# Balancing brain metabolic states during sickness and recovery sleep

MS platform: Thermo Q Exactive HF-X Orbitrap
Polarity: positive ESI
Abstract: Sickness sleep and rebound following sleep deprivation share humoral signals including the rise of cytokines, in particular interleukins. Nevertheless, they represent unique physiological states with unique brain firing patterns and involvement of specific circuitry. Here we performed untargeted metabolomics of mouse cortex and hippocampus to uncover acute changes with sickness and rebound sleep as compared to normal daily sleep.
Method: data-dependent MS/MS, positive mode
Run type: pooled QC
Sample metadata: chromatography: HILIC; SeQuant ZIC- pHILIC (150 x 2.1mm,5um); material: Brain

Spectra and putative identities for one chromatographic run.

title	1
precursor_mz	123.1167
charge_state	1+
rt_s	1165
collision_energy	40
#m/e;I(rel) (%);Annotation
67.054;23.4;C5H7+ (C4H8 lost)
79.054;19.2;C6H7+ (C3H8 lost)
80.049;22.3;
81.070;100.0;C6H9+ (C3H6 lost)
95.049;8.2;
95.085;23.9;C7H11+ (C2H4 lost)
98.852;7.1;
105.074;8.2;
123.116;70.2;C9H15+ precursor
Result: Composition C9H15+; not identified further. Estimated probability 1.00.

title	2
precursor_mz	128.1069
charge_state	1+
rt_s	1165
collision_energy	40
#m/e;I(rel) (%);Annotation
55.054;39.8;C4H7+ (C3H7NO lost)
58.065;24.3;C3H8N+ (C4H6O lost)
60.044;66.8;C2H6NO+ (C5H8 lost)
61.048;28.3;
62.982;20.5;
69.070;100.0;C5H9+ (C2H5NO lost)
70.073;57.9;
71.049;34.8;C4H7O+ (C3H7N lost)
83.085;70.0;C6H11+ (CH3NO lost)
84.044;28.5;C4H6NO+ (C3H8 lost)
86.097;18.6;C5H12N+ (C2H2O lost)
101.079;18.4;
111.080;34.6;C7H11O+ (NH3 lost)
112.075;23.2;C6H10NO+ (CH4 lost)
Result: Composition C7H14NO+; not identified further. Estimated probability 1.00.

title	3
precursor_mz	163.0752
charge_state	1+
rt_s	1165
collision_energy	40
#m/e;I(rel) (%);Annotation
57.070;9.0;
89.059;12.4;
93.070;5.2;C7H9+ (C3H2O2 lost)
95.049;4.6;C6H7O+ (C4H4O lost)
101.096;4.9;
105.033;100.0;C7H5O+ (C3H6O lost)
107.049;4.4;C7H7O+ (C3H4O lost)
107.085;9.0;C8H11+ (C2O2 lost)
117.069;6.8;C9H9+ (CH2O2 lost)
121.101;7.9;
133.028;5.0;C8H5O2+ (C2H6 lost)
135.043;5.3;C8H7O2+ (C2H4 lost)
145.064;11.4;C10H9O+ (H2O lost)
163.075;42.2;C10H11O2+ precursor
Result: C10H11O2+; most likely C10H10O2 as [M+H]+. No structure assigned. Class: Organooxygen compounds. Estimated probability 0.91.
Structure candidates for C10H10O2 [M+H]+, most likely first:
- 24% Benzoylacetone, CC(=O)CC(=O)c1ccccc1
- 21% Allyl benzoate, C=CCOC(=O)c1ccccc1
- 55% something else

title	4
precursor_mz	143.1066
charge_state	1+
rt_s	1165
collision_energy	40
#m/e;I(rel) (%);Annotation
55.054;33.2;C4H7+ (C4H8O2 lost)
57.070;12.3;C4H9+ (C4H6O2 lost)
59.049;62.9;C3H7O+ (C5H8O lost)
71.049;12.0;C4H7O+ (C4H8O lost)
83.085;17.2;C6H11+ (C2H4O2 lost)
97.008;11.7;
97.101;100.0;C7H13+ (CH2O2 lost)
120.023;67.7;
125.096;12.9;C8H13O+ (H2O lost)
128.062;15.1;
143.106;44.7;C8H15O2+ precursor
Result: Composition C8H15O2+; not identified further. May be an in-source fragment. Estimated probability 1.00.

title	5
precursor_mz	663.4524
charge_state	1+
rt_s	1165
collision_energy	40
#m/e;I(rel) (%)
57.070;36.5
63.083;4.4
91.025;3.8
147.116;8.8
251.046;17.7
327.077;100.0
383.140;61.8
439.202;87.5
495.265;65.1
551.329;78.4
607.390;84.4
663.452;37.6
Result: No confident match or formula.

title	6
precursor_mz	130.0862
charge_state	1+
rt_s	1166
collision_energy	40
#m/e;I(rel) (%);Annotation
54.043;1.4;
56.049;1.6;
57.070;9.4;C4H9+ (C2H3NO2 lost)
74.096;9.8;C4H12N+ (C2O2 lost)
84.044;100.0;C4H6NO+ (C2H6O lost)
88.076;3.0;
112.076;3.6;
130.087;7.4;C6H12NO2+ precursor
Result: Composition C6H12NO2+; not identified further. Estimated probability 1.00.

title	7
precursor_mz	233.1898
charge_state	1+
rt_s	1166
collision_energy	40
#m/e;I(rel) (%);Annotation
57.070;16.6;C4H9+
109.020;3.2;
117.069;3.3;C9H9+
173.132;7.0;C13H17+ (C3H8O lost)
233.190;100.0;C16H25O+ precursor
Result: Composition C16H25O+; not identified further. May be an in-source fragment. Estimated probability 0.99.

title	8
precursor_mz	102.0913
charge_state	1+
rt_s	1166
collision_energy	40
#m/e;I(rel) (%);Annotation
56.050;8.8;C3H6N+ (C2H6O lost)
58.065;6.0;C3H8N+ (C2H4O lost)
60.044;4.9;C2H6NO+ (C3H6 lost)
60.081;4.4;C3H10N+ (C2H2O lost)
66.061;3.3;
74.060;22.9;C3H8NO+ (C2H4 lost)
74.096;8.3;C4H12N+ (CO lost)
84.044;3.9;
97.008;4.0;
102.091;100.0;C5H12NO+ precursor
Result: Composition C5H12NO+; not identified further. Class: Carboxylic acids and derivatives. Estimated probability 1.00.

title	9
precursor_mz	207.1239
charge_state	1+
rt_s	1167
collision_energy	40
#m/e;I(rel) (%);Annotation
73.065;4.1;C4H9O+
83.060;27.0;C4H7N2+
107.086;5.0;C8H11+
115.964;21.8;
116.972;3.8;
124.087;28.8;C6H10N3+ (C4H5NO lost)
133.975;6.2;
137.096;4.7;
148.087;32.8;C8H10N3+ (C2H5NO lost)
165.091;7.2;
165.113;100.0;C8H13N4+ (C2H2O lost)
166.097;18.5;C8H12N3O+ (C2H3N lost)
189.162;3.9;
207.123;24.5;C10H15N4O+ precursor
Result: Composition C10H15N4O+; not identified further. Estimated probability 0.95.

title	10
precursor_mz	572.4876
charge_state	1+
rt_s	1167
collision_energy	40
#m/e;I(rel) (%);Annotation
57.070;8.6;C4H9+
71.086;17.4;C5H11+
81.070;16.1;C6H9+
95.086;9.1;C7H11+
141.821;7.9;
155.143;10.9;C10H19O+
231.830;9.6;
231.852;12.0;
288.002;8.1;
331.652;9.2;
383.316;100.0;C23H43O4+
387.451;8.2;
Result: Level 3: TG 30:0 | C33H62O6 | [M+NH4]+.

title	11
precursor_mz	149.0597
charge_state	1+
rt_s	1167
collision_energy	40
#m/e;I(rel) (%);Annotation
65.039;34.0;C5H5+ (C4H4O2 lost)
77.039;1.7;
93.034;19.7;C6H5O+ (C3H4O lost)
105.034;11.8;C7H5O+ (C2H4O lost)
111.044;9.1;C6H7O2+ (C3H2 lost)
121.028;100.0;C7H5O2+ (C2H4 lost)
121.039;32.1;
149.059;11.9;C9H9O2+ precursor
Result: Composition C9H9O2+; not identified further. Estimated probability 1.00.
Structure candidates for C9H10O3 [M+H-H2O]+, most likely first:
- 20% Ethyl salicylate, CCOC(=O)c1ccccc1O
- 3% 2-Ethoxybenzoic acid, CCOc1ccccc1C(=O)O
- 77% something else

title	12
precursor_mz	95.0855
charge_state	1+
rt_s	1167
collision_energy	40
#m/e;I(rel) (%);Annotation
55.054;12.0;C4H7+ (C3H4 lost)
67.054;48.4;C5H7+ (C2H4 lost)
93.070;14.9;
95.086;100.0;C7H11+ precursor
Result: Composition C7H11+; not identified further. Estimated probability 0.99.

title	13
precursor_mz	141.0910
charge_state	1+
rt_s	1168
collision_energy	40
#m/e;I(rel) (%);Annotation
67.055;26.8;C5H7+ (C3H6O2 lost)
95.085;100.0;C7H11+ (CH2O2 lost)
123.080;44.8;C8H11O+ (H2O lost)
141.091;44.2;C8H13O2+ precursor
Result: C8H13O2+; most likely C8H12O2 as [M+H]+. No structure assigned. Estimated probability 0.99.

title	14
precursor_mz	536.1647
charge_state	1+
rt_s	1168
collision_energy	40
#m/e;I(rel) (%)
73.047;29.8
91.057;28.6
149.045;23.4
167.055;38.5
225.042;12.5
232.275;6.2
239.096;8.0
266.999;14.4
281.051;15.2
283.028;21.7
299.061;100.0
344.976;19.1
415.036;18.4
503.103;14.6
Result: Not annotated.

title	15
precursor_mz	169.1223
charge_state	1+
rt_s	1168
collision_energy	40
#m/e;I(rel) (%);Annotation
79.054;29.6;C6H7+ (C4H10O2 lost)
81.070;94.5;C6H9+ (C4H8O2 lost)
93.070;73.3;C7H9+ (C3H8O2 lost)
95.086;45.0;C7H11+ (C3H6O2 lost)
96.044;60.2;
105.070;32.0;C8H9+ (C2H8O2 lost)
107.086;76.8;C8H11+ (C2H6O2 lost)
109.065;43.9;C7H9O+ (C3H8O lost)
109.101;89.5;C8H13+ (C2H4O2 lost)
123.080;47.0;C8H11O+ (C2H6O lost)
123.117;100.0;C9H15+ (CH2O2 lost)
133.101;46.1;C10H13+ (2 H2O lost)
141.090;30.8;C8H13O2+ (C2H4 lost)
151.112;62.4;C10H15O+ (H2O lost)
Result: C10H17O2+; most likely C10H16O2 as [M+H]+. No structure assigned. Estimated probability 0.93.

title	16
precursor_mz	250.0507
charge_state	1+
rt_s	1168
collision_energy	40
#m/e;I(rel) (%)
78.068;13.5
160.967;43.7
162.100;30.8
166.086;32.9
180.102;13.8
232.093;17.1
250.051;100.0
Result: No confident match or formula.

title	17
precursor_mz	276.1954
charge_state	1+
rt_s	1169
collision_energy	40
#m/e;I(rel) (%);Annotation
57.070;16.7;C4H9+
161.096;5.3;C11H13O+
163.113;3.5;
177.127;8.3;C12H17O+ (C5H9NO lost)
178.122;13.6;C11H16NO+ (C6H10O lost)
184.931;4.7;
217.158;6.7;C15H21O+ (C2H5NO lost)
218.153;3.2;
220.135;3.1;
233.189;14.3;C16H25O+ (HNCO lost)
234.185;100.0;C15H24NO+ (C2H2O lost)
234.212;3.9;
258.885;7.9;
276.195;30.4;C17H26NO2+ precursor
Result: Composition C17H26NO2+; not identified further. Estimated probability 0.93.

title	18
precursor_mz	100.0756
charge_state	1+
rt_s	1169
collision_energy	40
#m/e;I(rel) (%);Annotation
55.054;2.6;C4H7+ (CH3NO lost)
56.050;1.2;C3H6N+ (C2H4O lost)
58.029;2.7;C2H4NO+ (C3H6 lost)
69.033;1.3;C4H5O+ (CH5N lost)
72.044;2.2;C3H6NO+ (C2H4 lost)
72.080;1.3;C4H10N+ (CO lost)
82.065;1.9;C5H8N+ (H2O lost)
83.049;2.0;C5H7O+ (NH3 lost)
83.086;1.8;
100.075;100.0;C5H10NO+ precursor
Result: Composition C5H10NO+; not identified further. Estimated probability 0.99.

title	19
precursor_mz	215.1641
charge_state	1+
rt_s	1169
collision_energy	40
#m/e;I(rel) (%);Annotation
55.055;6.6;C4H7+
71.049;11.0;C4H7O+
73.065;9.5;C4H9O+
95.086;7.9;C7H11+
109.101;12.3;C8H13+
127.112;100.0;C8H15O+ (C4H8O2 lost)
Result: Composition C12H23O3+; not identified further. Estimated probability 0.96.

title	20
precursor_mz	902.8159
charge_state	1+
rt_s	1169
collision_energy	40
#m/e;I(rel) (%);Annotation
67.054;12.1;C5H7+
69.070;11.5;C5H9+
79.054;3.7;
81.070;11.9;C6H9+
83.085;9.1;C6H11+
93.070;7.8;C7H9+
95.085;12.5;C7H11+
97.101;5.8;C7H13+
107.085;3.4;
109.101;5.7;C8H13+
121.101;7.2;C9H13+
135.116;6.1;C10H15+
265.252;3.9;
603.534;100.0;C39H71O4+
Result: [M+NH4]+ of TG 54:3, C57H104O6 (rule-based lipid annotation).

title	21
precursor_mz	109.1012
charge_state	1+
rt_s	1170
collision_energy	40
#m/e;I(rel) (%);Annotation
55.054;7.9;C4H7+ (C4H6 lost)
67.054;66.4;C5H7+ (C3H6 lost)
79.054;12.6;C6H7+ (C2H6 lost)
81.070;37.6;C6H9+ (C2H4 lost)
109.101;100.0;C8H13+ precursor
Result: Composition C8H13+; not identified further. Estimated probability 1.00.

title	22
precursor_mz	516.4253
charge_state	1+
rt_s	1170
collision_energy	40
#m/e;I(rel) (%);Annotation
57.070;62.8;C4H9+
67.054;7.9;C5H7+
71.085;9.7;C5H11+
81.070;8.0;C6H9+
85.101;7.3;C6H13+
95.085;8.0;C7H11+
127.112;26.7;C8H15O+
145.949;3.0;
155.142;5.2;C10H19O+
219.801;2.6;
243.792;3.0;
327.252;56.5;C19H35O4+
339.055;3.0;
355.284;100.0;C21H39O4+
Result: C29H58NO6+; most likely C29H54O6 as [M+NH4]+. No structure assigned. Class: Glycerolipids. Estimated probability 0.98.

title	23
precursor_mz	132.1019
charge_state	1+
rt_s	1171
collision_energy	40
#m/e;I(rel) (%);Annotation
70.065;8.1;C4H8N+ (C2H6O2 lost)
72.044;0.9;
84.081;2.4;C5H10N+ (CH4O2 lost)
86.096;1.4;C5H12N+ (CH2O2 lost)
88.075;5.8;C4H10NO+ (C2H4O lost)
90.055;0.8;
114.091;20.4;C6H12NO+ (H2O lost)
132.102;100.0;C6H14NO2+ precursor
Result: [M+H]+ of C6H13NO2. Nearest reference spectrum 4-(2-Hydroxyethyl)morpholine, OCCN1CCOCC1; the fit is partial, so an isomer is as likely.

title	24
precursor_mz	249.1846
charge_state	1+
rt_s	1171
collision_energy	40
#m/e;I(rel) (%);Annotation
117.070;8.7;C9H9+
118.078;21.6;C9H10+•
124.087;5.5;
133.065;13.7;C9H9O+
150.067;13.2;C9H10O2+•
160.124;8.9;
161.096;100.0;C11H13O+ (C5H12O lost)
176.120;15.1;C12H16O+•
191.088;5.2;
207.124;6.6;
222.186;7.2;
Result: Composition C16H25O2+; not identified further. Class: Organooxygen compounds. Estimated probability 0.98.

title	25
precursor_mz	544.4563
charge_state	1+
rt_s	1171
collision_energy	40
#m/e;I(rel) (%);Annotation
57.070;35.2;C4H9+
67.054;7.5;C5H7+
71.085;19.1;C5H11+
77.040;3.2;
81.070;12.3;C6H9+
85.101;11.4;C6H13+
95.085;12.8;C7H11+
109.101;4.9;C8H13+
127.112;11.7;C8H15O+
155.143;13.4;C10H19O+
355.284;100.0;C21H39O4+
361.253;4.6;
383.315;48.0;C23H43O4+
385.210;3.9;
Result: C31H62NO6+; most likely C31H58O6 as [M+NH4]+. No structure assigned. Class: Glycerolipids. Estimated probability 0.99.

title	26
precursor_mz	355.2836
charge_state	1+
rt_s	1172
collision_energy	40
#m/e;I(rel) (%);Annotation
57.070;81.4;C4H9+
67.054;14.4;C5H7+
69.070;3.4;C5H9+
71.086;20.6;C5H11+
81.070;13.5;C6H9+
85.101;13.3;C6H13+
91.057;2.9;
95.085;23.0;C7H11+
109.101;7.6;C8H13+
127.112;33.4;C8H15O+
137.133;3.8;C10H17+
155.143;24.9;C10H19O+
304.286;2.6;
355.284;100.0;C21H39O4+ precursor
Result: Composition C21H39O4+; not identified further. May be an in-source fragment. Estimated probability 0.98.

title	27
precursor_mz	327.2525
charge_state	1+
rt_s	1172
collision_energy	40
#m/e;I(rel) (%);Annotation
55.054;2.0;
57.070;100.0;C4H9+
67.054;11.0;C5H7+
81.069;1.7;
95.049;1.6;
98.984;75.6;
109.101;15.2;C8H13+
127.112;68.7;C8H15O+
174.992;16.5;
226.215;4.0;
250.999;4.1;
304.298;3.0;
309.158;1.6;
327.252;91.1;C19H35O4+ precursor
Result: Composition C19H35O4+; not identified further. May be an in-source fragment. Estimated probability 0.98.

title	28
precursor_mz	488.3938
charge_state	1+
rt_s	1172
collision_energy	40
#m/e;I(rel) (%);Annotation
50.927;4.6;
57.070;63.4;C4H9+
67.054;4.6;C5H7+
109.102;7.4;C8H13+
127.112;40.1;C8H15O+
279.203;5.0;
327.253;100.0;C19H35O4+
Result: Composition C27H54NO6+; not identified further. Class: Glycerolipids. Estimated probability 1.00.

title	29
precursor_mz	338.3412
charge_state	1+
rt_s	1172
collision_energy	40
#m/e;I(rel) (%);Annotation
55.054;16.6;C4H7+
57.070;17.6;C4H9+
69.070;27.0;C5H9+
71.085;9.8;C5H11+
81.070;12.2;C6H9+
83.085;25.4;C6H11+
95.085;15.8;C7H11+
97.101;19.7;C7H13+
121.101;8.3;C9H13+
135.117;9.5;C10H15+
227.852;15.9;
303.305;13.7;C22H39+ (H2O + NH3 lost)
321.315;21.2;C22H41O+ (NH3 lost)
338.341;100.0;C22H44NO+ precursor
Result: C22H43NO, seen as [M+H]+: FA 22:1 amide. Double-bond position and branching are not determined. (fatty acid amide)

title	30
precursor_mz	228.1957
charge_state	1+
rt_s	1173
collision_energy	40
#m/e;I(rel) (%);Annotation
55.054;25.8;C4H7+
67.054;39.5;C5H7+
81.070;51.9;C6H9+
83.086;35.9;C6H11+
95.086;100.0;C7H11+
97.102;23.1;C7H13+
109.101;47.8;C8H13+
119.086;23.0;C9H11+
133.100;24.7;C10H13+ (C3H13NO2 lost)
151.148;15.6;C11H19+ (C2H7NO2 lost)
175.149;47.7;C13H19+ (2 H2O + NH3 lost)
193.159;21.2;C13H21O+ (H2O + NH3 lost)
210.113;47.0;
228.195;24.1;C13H26NO2+ precursor
Result: Composition C13H26NO2+; not identified further. Estimated probability 1.00.

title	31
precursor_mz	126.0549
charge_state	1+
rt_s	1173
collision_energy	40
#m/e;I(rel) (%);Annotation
80.049;2.1;C5H6N+ (CH2O2 lost)
85.047;3.5;
108.044;11.5;C6H6NO+ (H2O lost)
109.075;2.9;
126.055;100.0;C6H8NO2+ precursor
Result: C6H8NO2+; most likely C6H7NO2 as [M+H]+. No structure assigned. Estimated probability 0.97.

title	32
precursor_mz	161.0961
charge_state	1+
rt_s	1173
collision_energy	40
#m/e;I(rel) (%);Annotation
101.060;5.3;
105.070;15.2;C8H9+ (C3H4O lost)
119.086;9.1;C9H11+ (C2H2O lost)
121.065;4.2;C8H9O+ (C3H4 lost)
133.065;49.8;C9H9O+ (C2H4 lost)
133.101;9.3;C10H13+ (CO lost)
142.992;3.9;
146.072;7.9;C10H10O+•
161.096;100.0;C11H13O+ precursor
Result: Composition C11H13O+; not identified further. Estimated probability 1.00.

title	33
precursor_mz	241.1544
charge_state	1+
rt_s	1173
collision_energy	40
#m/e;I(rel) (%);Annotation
125.107;72.9;C7H13N2+
126.091;11.1;C7H12NO+
171.113;100.0;C8H15N2O2+ (C4H6O lost)
224.132;5.1;
233.048;6.2;
241.155;88.3;C12H21N2O3+ precursor
Result: Composition C12H21N2O3+; not identified further. Class: Carboxylic acids and derivatives. Estimated probability 0.91.
